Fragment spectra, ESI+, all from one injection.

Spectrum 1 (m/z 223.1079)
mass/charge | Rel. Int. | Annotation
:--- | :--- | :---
120.081 | 100 | C8H10N+ phenylalanine immonium
121.084 | 4 | 
166.086 | 55 | C9H12NO2+ loss of C2H3NO
177.102 | 19 | C10H13N2O+ loss of CH2O2
Best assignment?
Level 2: Glycyl-L-phenylalanine | C11H14N2O3 | [M+H]+ | NCC(=O)NC(Cc1ccccc1)C(=O)O No standard was run, so an isomer is possible. RT 43 s.

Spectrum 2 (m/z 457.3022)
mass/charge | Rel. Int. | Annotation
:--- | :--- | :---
70.065 | 22 | C4H8N+
84.081 | 6 | C5H10N+
86.096 | 51 | C5H12N+
110.071 | 3 | 
116.071 | 100 | C5H10NO2+
129.102 | 7 | C6H13N2O+
229.155 | 95 | C11H21N2O3+
230.159 | 6 | 
Which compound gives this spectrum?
The ion is C22H41N4O6+. RT 43 s.

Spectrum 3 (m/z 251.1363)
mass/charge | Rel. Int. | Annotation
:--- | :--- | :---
59.050 | 2 | 
70.065 | 4 | C4H8N+ loss of C7H12NNaO3
72.081 | 7 | C4H10N+ loss of C7H10NNaO3
84.081 | 10 | C5H10N+ loss of C6H10NNaO3
86.097 | 23 | C5H12N+ loss of C6H8NNaO3
107.049 | 2 | C7H7O+ loss of C4H13N2NaO2
120.081 | 15 | C8H10N+ loss of C3H10NNaO3
129.102 | 4 | C6H13N2O+ loss of C5H7NaO2
130.086 | 3 | C6H12NO2+ loss of C5H8NNaO
138.053 | 54 | C5H9NNaO2+ loss of C6H11NO
146.060 | 2 | 
147.112 | 3 | C6H15N2O2+ loss of C5H5NaO
154.084 | 43 | C6H13NNaO2+ loss of C5H7NO
203.997 | 4 | 
205.001 | 3 | 
205.995 | 17 | 
234.148 | 2 | 
251.137 | 100 | precursor
What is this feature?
C11H20N2NaO3+; most likely C11H20N2O3 as [M+Na]+. No structure assigned. RT 47 s.
Chance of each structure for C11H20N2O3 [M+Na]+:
  Pro-ile, CCC(C)C(NC(=O)C1CCCN1)C(=O)O, p=6%
  H-Ile-Pro-OH, CCC(C)C(N)C(=O)N1CCCC1C(=O)O, p=5%
  something else, p=89%

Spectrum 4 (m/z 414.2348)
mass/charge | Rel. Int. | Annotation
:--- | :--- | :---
70.065 | 59 | C4H8N+
72.081 | 3 | 
84.081 | 4 | C5H10N+
86.097 | 10 | C5H12N+
116.071 | 17 | C5H10NO2+
129.066 | 8 | C5H9N2O2+
129.102 | 4 | 
155.082 | 5 | C7H11N2O2+
169.097 | 3 | 
169.133 | 4 | 
187.144 | 6 | C9H19N2O2+
215.139 | 100 | C10H19N2O3+ loss of C8H13N3O3
216.143 | 7 | 
229.155 | 13 | C11H21N2O3+ loss of C7H11N3O3
286.176 | 3 | 
What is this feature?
C18H32N5O6+; most likely C18H31N5O6 as [M+H]+. No structure assigned. RT 45 s.

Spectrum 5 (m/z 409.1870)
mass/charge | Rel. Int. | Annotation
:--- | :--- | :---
146.060 | 18 | C9H8NO+
188.071 | 100 | C11H10NO2+
189.074 | 7 | 
205.097 | 30 | C11H13N2O2+
Which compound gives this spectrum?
The ion is C22H25N4O4+. Class: Indoles and derivatives. RT 49 s.
Chance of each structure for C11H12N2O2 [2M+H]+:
  Tryptophan, NC(Cc1c[nH]c2ccccc12)C(=O)O, p=30%
  something else, p=70%

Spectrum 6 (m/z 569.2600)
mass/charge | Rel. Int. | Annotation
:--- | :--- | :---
58.065 | 5 | C3H8N+
70.065 | 58 | C4H8N+
74.060 | 54 | C3H8NO+
84.044 | 30 | C4H6NO+
84.081 | 5 | C5H10N+
97.076 | 5 | C5H9N2+
102.055 | 55 | C4H8NO2+
110.071 | 12 | C5H8N3+
113.071 | 89 | C5H9N2O+
115.087 | 26 | C5H11N2O+
129.065 | 5 | C5H9N2O2+
129.102 | 5 | C6H13N2O+
130.097 | 11 | C5H12N3O+
136.076 | 39 | C8H10NO+
140.070 | 10 | C7H10NO2+
141.066 | 21 | C6H9N2O2+
158.093 | 5 | C6H12N3O2+
165.055 | 25 | C9H9O3+
182.081 | 100 | C9H12NO3+
185.092 | 5 | C8H13N2O3+
213.087 | 18 | C9H13N2O4+
224.104 | 23 | C12H16O4+•
226.119 | 6 | C10H16N3O3+
231.097 | 13 | C9H15N2O5+
237.123 | 15 | C12H17N2O3+
242.114 | 72 | C10H16N3O4+
247.107 | 10 | C13H15N2O3+
252.098 | 12 | C11H14N3O4+
265.117 | 28 | 
270.108 | 72 | C11H16N3O5+
283.129 | 88 | C13H19N2O5+
284.133 | 6 | 
287.136 | 29 | C11H19N4O5+
293.113 | 7 | C14H17N2O5+
353.146 | 11 | 
371.157 | 40 | C15H23N4O7+ loss of C9H14N2O3
What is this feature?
C24H37N6O10+; most likely C24H36N6O10 as [M+H]+. No structure assigned. RT 39 s.
Chance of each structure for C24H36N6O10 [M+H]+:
  CC(O)C(NC(=O)C(CCC(=O)O)NC(=O)C(N)CCCNC(N)=O)C(=O)NC(Cc1ccc(O)cc1)C(=O)O (in silico), p=21%
  something else, p=79%

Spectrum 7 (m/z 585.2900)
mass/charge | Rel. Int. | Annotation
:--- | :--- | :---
70.065 | 83 | C4H8N+
72.081 | 5 | C4H10N+
84.081 | 13 | C5H10N+
86.096 | 5 | C5H12N+
101.071 | 4 | 
110.071 | 18 | C5H8N3+
116.071 | 5 | C5H10NO2+
127.087 | 100 | C6H11N2O+
129.102 | 11 | C6H13N2O+
155.082 | 85 | C7H11N2O2+
169.134 | 17 | C9H17N2O+
195.113 | 3 | 
197.128 | 5 | C10H17N2O2+
224.140 | 4 | 
252.134 | 36 | C12H18N3O3+
323.208 | 15 | C16H27N4O3+
351.204 | 14 | C17H27N4O4+
431.210 | 3 | 
438.234 | 3 | 
Best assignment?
C25H41N6O10+; most likely C25H40N6O10 as [M+H]+. No structure assigned. Class: Polypeptides. RT 45 s.
Chance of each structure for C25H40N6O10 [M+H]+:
  CC(C)C(NC(=O)C1CCCN1C(=O)C1CCCN1C(=O)CN)C(=O)NC(CO)C(=O)NC(CCC(=O)O)C(=O)O (in silico), p=21%
  something else, p=79%

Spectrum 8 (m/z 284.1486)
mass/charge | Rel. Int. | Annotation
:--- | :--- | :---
70.065 | 6 | 
72.081 | 4 | 
84.044 | 4 | 
84.081 | 5 | 
86.097 | 6 | 
105.070 | 39 | C8H9+ loss of C6H13NO5
110.071 | 5 | 
122.096 | 3 | C8H12N+ loss of C6H10O5
129.102 | 3 | 
132.102 | 4 | 
134.096 | 28 | C9H12N+ loss of C5H10O5
170.043 | 5 | 
197.128 | 4 | 
200.107 | 3 | 
248.128 | 12 | C14H18NO3+ loss of 2 H2O
266.139 | 100 | C14H20NO4+ loss of H2O
267.142 | 7 | 
284.152 | 6 | precursor
What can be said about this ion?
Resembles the [M+H]+ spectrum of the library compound (OCC(O)C(O)C(O)C(CO)NCCc1ccccc1, m/z 286.1649); the precursor differs by -H2. Ion C14H22NO5+, neutral C14H21NO5. The link is tentative. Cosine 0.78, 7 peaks. RT 38 s.

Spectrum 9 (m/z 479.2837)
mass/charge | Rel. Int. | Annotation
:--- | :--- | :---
138.053 | 13 | C5H9NNaO2+
154.084 | 13 | C6H13NNaO2+
251.137 | 100 | C11H20N2NaO3+
252.139 | 5 | 
What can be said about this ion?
The ion is C22H40N4NaO6+. RT 47 s.

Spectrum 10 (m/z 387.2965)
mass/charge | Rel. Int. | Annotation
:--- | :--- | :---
72.081 | 5 | C4H10N+
84.081 | 100 | C5H10N+
85.084 | 3 | 
102.091 | 4 | 
129.139 | 18 | C7H17N2+
167.154 | 5 | C10H19N2+
175.144 | 3 | 
183.149 | 24 | C10H19N2O+
211.144 | 6 | C11H19N2O2+ loss of C8H20N2O2
228.207 | 13 | C12H26N3O+ loss of C7H13NO3
256.202 | 8 | C13H26N3O2+ loss of C6H13NO2
274.212 | 17 | C13H28N3O3+ loss of C6H11NO
387.297 | 84 | precursor
What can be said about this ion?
C19H39N4O4+; most likely C19H38N4O4 as [M+H]+. No structure assigned. RT 48 s.

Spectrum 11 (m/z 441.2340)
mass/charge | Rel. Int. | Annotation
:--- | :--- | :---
70.065 | 87 | C4H8N+
72.081 | 4 | 
84.081 | 4 | C5H10N+
118.086 | 3 | 
120.081 | 4 | 
129.102 | 5 | C6H13N2O+
166.086 | 6 | C9H12NO2+
188.071 | 6 | C11H10NO2+
199.108 | 17 | C9H15N2O3+
215.139 | 100 | C10H19N2O3+
216.143 | 5 | 
227.103 | 12 | C10H15N2O4+
What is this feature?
C20H33N4O7+; most likely C20H32N4O7 as [M+H]+. No structure assigned. RT 46 s.
Chance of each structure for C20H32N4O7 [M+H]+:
  CC(C)C(NC(=O)C1CCCN1C(=O)C(CCC(=O)O)NC(=O)C1CCCN1)C(=O)O (in silico), p=17%
  CC(C)C(NC(=O)C1CCCN1C(=O)C1CCCN1C(=O)C(N)CCC(=O)O)C(=O)O (in silico), p=5%
  something else, p=78%

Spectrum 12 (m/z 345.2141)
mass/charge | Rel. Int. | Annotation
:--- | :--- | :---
70.065 | 64 | C4H8N+
72.081 | 100 | C4H10N+
74.060 | 10 | C3H8NO+
83.061 | 12 | C4H7N2+
84.045 | 17 | C4H6NO+
84.081 | 28 | C5H10N+
86.097 | 63 | C5H12N+
89.060 | 21 | C4H9O2+
101.071 | 11 | C4H9N2O+
102.055 | 9 | C4H8NO2+
104.053 | 18 | 
110.071 | 6 | C5H8N3+
116.071 | 89 | C5H10NO2+
117.074 | 7 | 
118.086 | 74 | C5H12NO2+
129.066 | 6 | C5H9N2O2+
129.102 | 28 | C6H13N2O+
132.102 | 8 | C6H14NO2+
133.086 | 13 | C6H13O3+
138.091 | 6 | C8H12NO+
155.118 | 6 | C8H15N2O+ loss of C7H14N2O4
157.097 | 6 | C7H13N2O2+ loss of C8H16N2O3
182.129 | 41 | C9H16N3O+ loss of C6H13NO4
183.113 | 73 | C9H15N2O2+ loss of C6H14N2O3
187.144 | 16 | C9H19N2O2+ loss of C6H10N2O3
189.124 | 6 | C8H17N2O3+ loss of C7H12N2O2
200.139 | 18 | C9H18N3O2+ loss of C6H11NO3
201.106 | 7 | 
201.123 | 29 | C9H17N2O3+ loss of C6H12N2O2
210.124 | 19 | C10H16N3O2+ loss of C5H13NO3
211.108 | 11 | C10H15N2O3+ loss of C5H14N2O2
213.123 | 23 | C10H17N2O3+ loss of C5H12N2O2
228.135 | 13 | C10H18N3O3+ loss of C5H11NO2
229.119 | 7 | C10H17N2O4+ loss of C5H12N2O
231.098 | 20 | C9H15N2O5+ loss of C6H14N2
327.202 | 20 | C15H27N4O4+ loss of H2O
Which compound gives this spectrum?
C15H29N4O5+; most likely C15H28N4O5 as [M+H]+. No structure assigned. RT 41 s.
Chance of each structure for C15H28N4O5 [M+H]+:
  Gln-Val-Val, CC(C)C(NC(=O)C(NC(=O)C(N)CCC(N)=O)C(C)C)C(=O)O, p=23%
  something else, p=77%

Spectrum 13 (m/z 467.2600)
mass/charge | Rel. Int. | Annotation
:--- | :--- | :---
60.045 | 4 | C2H6NO+
70.065 | 31 | C4H8N+
72.081 | 28 | C4H10N+
74.060 | 4 | C3H8NO+
84.045 | 16 | C4H6NO+
84.081 | 32 | C5H10N+
86.097 | 30 | C5H12N+
99.997 | 4 | 
102.055 | 4 | C4H8NO2+
110.071 | 99 | C5H8N3+
116.071 | 30 | C5H10NO2+
120.081 | 19 | C8H10N+
124.863 | 4 | 
129.103 | 25 | C6H13N2O+
136.076 | 6 | C8H10NO+
138.066 | 7 | C6H8N3O+
146.828 | 4 | 
178.134 | 23 | C10H16N3+
199.109 | 7 | 
201.096 | 5 | 
223.156 | 60 | C11H19N4O+
229.155 | 20 | C11H21N2O3+
239.114 | 16 | C10H15N4O3+
245.090 | 39 | 
251.150 | 100 | C12H19N4O2+
288.291 | 5 | 
290.161 | 36 | 
352.198 | 34 | C16H26N5O4+ loss of C5H9NO2
361.036 | 5 | 
449.250 | 7 | C21H33N6O5+ loss of H2O
Best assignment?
C21H35N6O6+; most likely C21H34N6O6 as [M+H]+. No structure assigned. RT 45 s.
Chance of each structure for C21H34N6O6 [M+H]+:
  CC(C)CC(N)C(=O)NC(Cc1cnc[nH]1)C(=O)NC(C(=O)N1CCCC1C(=O)O)C(C)O (in silico), p=8%
  CCC(C)C(N)C(=O)NC(Cc1cnc[nH]1)C(=O)NC(C(=O)N1CCCC1C(=O)O)C(C)O (in silico), p=4%
  something else, p=88%

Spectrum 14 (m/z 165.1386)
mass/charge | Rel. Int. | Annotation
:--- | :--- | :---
84.081 | 14 | C5H10N+ loss of C5H7N
96.081 | 3 | 
120.081 | 35 | C8H10N+ loss of C2H7N
148.112 | 100 | C10H14N+ loss of NH3
149.116 | 5 | 
165.139 | 5 | precursor
Annotation?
The ion is C10H17N2+. RT 38 s.

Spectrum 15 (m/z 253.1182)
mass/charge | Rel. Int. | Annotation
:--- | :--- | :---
60.045 | 70 | C2H6NO+ loss of C10H11NO3
87.055 | 4 | C3H7N2O+ loss of C9H10O3
120.081 | 88 | C8H10N+ phenylalanine immonium
162.091 | 4 | C10H12NO+ loss of C2H5NO3
166.086 | 100 | C9H12NO2+ loss of C3H5NO2
167.090 | 4 | 
207.113 | 23 | C11H15N2O2+ loss of CH2O2
235.108 | 6 | C12H15N2O3+ loss of H2O
253.118 | 13 | precursor
Best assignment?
[M+H]+, C12H16N2O4, NC(CO)C(=O)NC(Cc1ccccc1)C(=O)O, Ser-phe [level 2] Regioisomers cannot be ruled out by MS2. RT 40 s.

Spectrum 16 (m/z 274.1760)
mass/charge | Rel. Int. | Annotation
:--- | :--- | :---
70.065 | 5 | C4H8N+
72.081 | 39 | C4H10N+
84.081 | 30 | C5H10N+ loss of C7H14N2O4
86.097 | 13 | C5H12N+ loss of C7H12N2O4
118.086 | 10 | C5H12NO2+ loss of C7H12N2O2
120.081 | 3 | 
129.102 | 100 | C6H13N2O+ loss of C6H11NO3
130.106 | 3 | 
157.097 | 20 | C7H13N2O2+ loss of C5H11NO2
What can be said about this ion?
C12H24N3O4+; most likely C12H23N3O4 as [M+H]+. No structure assigned. RT 41 s.
Chance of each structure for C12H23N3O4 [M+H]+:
  Gly-Val-Val, CC(C)C(NC(=O)C(NC(=O)CN)C(C)C)C(=O)O, p=45%
  Val-Gly-Val, CC(C)C(N)C(=O)NCC(=O)NC(C(=O)O)C(C)C, p=5%
  something else, p=50%

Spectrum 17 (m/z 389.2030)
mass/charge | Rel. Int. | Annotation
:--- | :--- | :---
70.065 | 18 | C4H8N+
72.081 | 14 | C4H10N+
83.061 | 7 | C4H7N2+
84.045 | 58 | C4H6NO+
84.081 | 17 | C5H10N+
86.097 | 100 | C5H12N+
89.060 | 16 | C4H9O2+
101.071 | 10 | C4H9N2O+
102.055 | 20 | C4H8NO2+
110.071 | 6 | C5H8N3+
129.066 | 49 | C5H9N2O2+
129.102 | 20 | C6H13N2O+
132.102 | 32 | C6H14NO2+
133.086 | 10 | C6H13O3+
141.066 | 6 | C6H9N2O2+
141.102 | 5 | C7H13N2O+
147.076 | 9 | C5H11N2O3+
159.077 | 10 | C6H11N2O3+
161.092 | 24 | C6H13N2O3+
187.072 | 9 | C7H11N2O4+
195.077 | 12 | C9H11N2O3+ loss of C7H18N2O4
197.129 | 18 | C10H17N2O2+ loss of C6H12N2O5
201.123 | 67 | C9H17N2O3+ loss of C7H12N2O4
202.127 | 5 | 
203.139 | 10 | C9H19N2O3+ loss of C7H10N2O4
212.103 | 22 | C9H14N3O3+ loss of C7H15NO4
223.071 | 6 | 
229.118 | 20 | C10H17N2O4+ loss of C6H12N2O3
240.098 | 39 | C10H14N3O4+ loss of C6H15NO3
241.082 | 6 | C10H13N2O5+ loss of C6H16N2O2
242.150 | 8 | C11H20N3O3+ loss of C5H9NO4
243.133 | 16 | C11H19N2O4+ loss of C5H10N2O3
258.109 | 8 | C10H16N3O5+ loss of C6H13NO2
300.156 | 6 | C13H22N3O5+ loss of C3H7NO2
354.167 | 6 | C16H24N3O6+ loss of H2O + NH3
371.189 | 7 | 
Identity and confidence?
C16H29N4O7+; most likely C16H28N4O7 as [M+H]+. No structure assigned. RT 44 s.
Chance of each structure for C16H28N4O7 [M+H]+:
  Gln-Glu-Ile, CCC(C)C(NC(=O)C(CCC(=O)O)NC(=O)C(N)CCC(N)=O)C(=O)O, p=6%
  Glu-Gln-Ile, CCC(C)C(NC(=O)C(CCC(N)=O)NC(=O)C(N)CCC(=O)O)C(=O)O, p=4%
  something else, p=90%

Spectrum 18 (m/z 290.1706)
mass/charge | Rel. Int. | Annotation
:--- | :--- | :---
60.045 | 14 | C2H6NO+
69.045 | 4 | 
70.065 | 14 | C4H8N+
72.081 | 7 | C4H10N+
74.060 | 15 | C3H8NO+
84.045 | 4 | C4H6NO+
84.081 | 11 | C5H10N+
86.060 | 15 | C4H8NO+
86.097 | 51 | C5H12N+
87.055 | 9 | C3H7N2O+
96.044 | 4 | 
100.022 | 4 | 
110.071 | 5 | C5H8N3+ loss of C7H16O5
113.071 | 25 | C5H9N2O+ loss of C7H15NO4
115.087 | 3 | 
116.071 | 10 | C5H10NO2+ loss of C7H14N2O3
129.102 | 9 | C6H13N2O+ loss of C6H11NO4
131.082 | 100 | C5H11N2O2+ loss of C7H13NO3
132.102 | 44 | C6H14NO2+ loss of C6H10N2O3
141.066 | 6 | C6H9N2O2+ loss of C6H15NO3
146.027 | 4 | 
156.048 | 4 | 
159.077 | 53 | C6H11N2O3+ loss of C6H13NO2
203.139 | 7 | C9H19N2O3+ loss of C3H5NO2
243.080 | 18 | 
244.083 | 6 | 
255.133 | 4 | 
272.160 | 16 | C12H22N3O4+ loss of H2O
Which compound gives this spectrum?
C12H24N3O5+; most likely C12H23N3O5 as [M+H]+. No structure assigned. RT 38 s.
Chance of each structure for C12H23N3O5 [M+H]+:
  Gly-Thr-Leu, CC(C)CC(NC(=O)C(NC(=O)CN)C(C)O)C(=O)O, p=15%
  Gly-Thr-Ile, CCC(C)C(NC(=O)C(NC(=O)CN)C(C)O)C(=O)O, p=3%
  something else, p=82%

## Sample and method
Species: Homo sapiens
MS platform: Q Exactive
Preparation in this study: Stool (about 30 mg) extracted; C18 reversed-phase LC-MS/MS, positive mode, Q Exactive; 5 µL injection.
Material: feces
Method: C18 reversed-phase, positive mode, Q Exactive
Clinical group: inflammatory bowel disease
Study: SEED - Hyperbaric
Tags: stool
